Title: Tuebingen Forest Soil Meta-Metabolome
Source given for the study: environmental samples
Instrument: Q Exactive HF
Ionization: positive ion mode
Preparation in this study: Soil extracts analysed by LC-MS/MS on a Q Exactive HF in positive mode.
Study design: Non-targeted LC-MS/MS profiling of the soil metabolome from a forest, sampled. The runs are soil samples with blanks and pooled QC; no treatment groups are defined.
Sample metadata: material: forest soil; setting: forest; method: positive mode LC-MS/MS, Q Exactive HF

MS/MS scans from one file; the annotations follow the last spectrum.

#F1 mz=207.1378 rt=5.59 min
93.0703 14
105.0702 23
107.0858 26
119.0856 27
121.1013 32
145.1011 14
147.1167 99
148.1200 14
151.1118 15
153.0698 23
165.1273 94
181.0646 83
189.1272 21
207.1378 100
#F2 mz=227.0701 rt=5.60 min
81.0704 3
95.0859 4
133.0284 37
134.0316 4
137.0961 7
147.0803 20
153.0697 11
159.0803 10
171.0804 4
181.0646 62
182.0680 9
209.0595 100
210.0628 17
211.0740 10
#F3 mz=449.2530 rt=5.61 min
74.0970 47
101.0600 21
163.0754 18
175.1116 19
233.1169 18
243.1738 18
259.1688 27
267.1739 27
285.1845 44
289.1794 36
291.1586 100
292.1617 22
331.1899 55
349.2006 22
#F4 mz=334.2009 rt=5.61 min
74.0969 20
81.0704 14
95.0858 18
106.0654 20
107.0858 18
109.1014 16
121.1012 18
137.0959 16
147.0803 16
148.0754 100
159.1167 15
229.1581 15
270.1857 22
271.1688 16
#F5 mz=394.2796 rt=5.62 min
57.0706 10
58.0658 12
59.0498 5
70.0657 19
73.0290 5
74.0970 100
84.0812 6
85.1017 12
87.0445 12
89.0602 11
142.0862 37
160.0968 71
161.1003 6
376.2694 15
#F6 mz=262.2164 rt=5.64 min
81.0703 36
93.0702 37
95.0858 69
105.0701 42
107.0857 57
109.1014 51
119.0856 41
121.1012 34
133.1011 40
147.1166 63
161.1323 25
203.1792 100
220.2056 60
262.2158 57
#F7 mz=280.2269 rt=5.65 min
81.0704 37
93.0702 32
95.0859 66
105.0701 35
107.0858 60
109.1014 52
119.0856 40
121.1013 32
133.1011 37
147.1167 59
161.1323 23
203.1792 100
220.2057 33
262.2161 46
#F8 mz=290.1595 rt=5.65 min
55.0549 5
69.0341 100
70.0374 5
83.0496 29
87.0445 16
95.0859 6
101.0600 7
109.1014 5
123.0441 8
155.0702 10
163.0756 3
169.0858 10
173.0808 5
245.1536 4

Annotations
F1 (207.1378): Composition C13H19O2+; not identified further.
Peak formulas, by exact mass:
  207.1378 C13H19O2+ (precursor)
  189.1272 C13H17O+ (H2O lost)
  165.1273 C11H17O+ (C2H2O lost)
  151.1118 C10H15O+ (C3H4O lost)
  119.0856 C9H11+ (C4H8O2 lost)
  107.0858 C8H11+
  105.0702 C8H9+
  93.0703 C7H9+
F2 (227.0701): C14H11O3+; most likely C14H10O3 as [M+H]+. No structure assigned.
Peak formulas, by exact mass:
  209.0595 C14H9O2+ (H2O lost)
  181.0646 C13H9O+ (CH2O2 lost)
  153.0697 C12H9+ (C2H2O3 lost)
  133.0284 C8H5O2+ (C6H6O lost)
F3 (449.2530): Composition C25H37O7+; not identified further.
Peak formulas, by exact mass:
  349.2006 C20H29O5+
  331.1899 C20H27O4+
  291.1586 C17H23O4+
  289.1794 C18H25O3+
  285.1845 C19H25O2+
  267.1739 C19H23O+
  259.1688 C17H23O2+
  243.1738 C17H23O+
  233.1169 C14H17O3+
  175.1116 C12H15O+
  163.0754 C10H11O2+
  101.0600 C5H9O2+
F4 (334.2009): C19H28NO4+; most likely C19H27NO4 as [M+H]+. No structure assigned.
Peak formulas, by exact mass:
  271.1688 C18H23O2+ (CH5NO2 lost)
  270.1857 C18H24NO+ (CH2O2 + H2O lost)
  229.1581 C16H21O+
  148.0754 C9H10NO+
  147.0803 C10H11O+
  137.0959 C9H13O+
  109.1014 C8H13+
  107.0858 C8H11+
  106.0654 C7H8N+
  95.0858 C7H11+
  81.0704 C6H9+
  74.0969 C4H12N+
F5 (394.2796): Level 4: C19H40NO7+.
Peak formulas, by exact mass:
  376.2694 C19H38NO6+ (H2O lost)
  160.0968 C7H14NO3+
  142.0862 C7H12NO2+
  89.0602 C4H9O2+
  87.0445 C4H7O2+
  85.1017 C6H13+
  84.0812 C5H10N+
  74.0970 C4H12N+
  73.0290 C3H5O2+
  70.0657 C4H8N+
  59.0498 C3H7O+
  58.0658 C3H8N+
  57.0706 C4H9+
F6 (262.2164): Composition C17H28NO+; not identified further. Estimated probability 0.99.
Peak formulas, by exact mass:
  262.2158 C17H28NO+ (precursor)
  220.2056 C15H26N+ (C2H2O lost)
  203.1792 C15H23+ (C2H5NO lost)
  161.1323 C12H17+
  119.0856 C9H11+
  109.1014 C8H13+
  107.0857 C8H11+
  105.0701 C8H9+
  95.0858 C7H11+
  93.0702 C7H9+
  81.0703 C6H9+
F7 (280.2269): C17H30NO2+; most likely C17H29NO2 as [M+H]+. No structure assigned.
Peak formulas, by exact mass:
  262.2161 C17H28NO+ (H2O lost)
  220.2057 C15H26N+ (C2H4O2 lost)
  203.1792 C15H23+ (C2H7NO2 lost)
  161.1323 C12H17+
  119.0856 C9H11+
  109.1014 C8H13+
  107.0858 C8H11+
  105.0701 C8H9+
  95.0859 C7H11+
  93.0702 C7H9+
  81.0704 C6H9+
F8 (290.1595): C13H24NO6+; most likely C13H20O6 as [M+NH4]+. No structure assigned. Estimated probability 0.97.
Peak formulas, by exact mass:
  173.0808 C8H13O4+
  169.0858 C9H13O3+
  155.0702 C8H11O3+
  123.0441 C7H7O2+
  109.1014 C8H13+
  101.0600 C5H9O2+
  95.0859 C7H11+
  87.0445 C4H7O2+
  83.0496 C5H7O+
  69.0341 C4H5O+
  55.0549 C4H7+
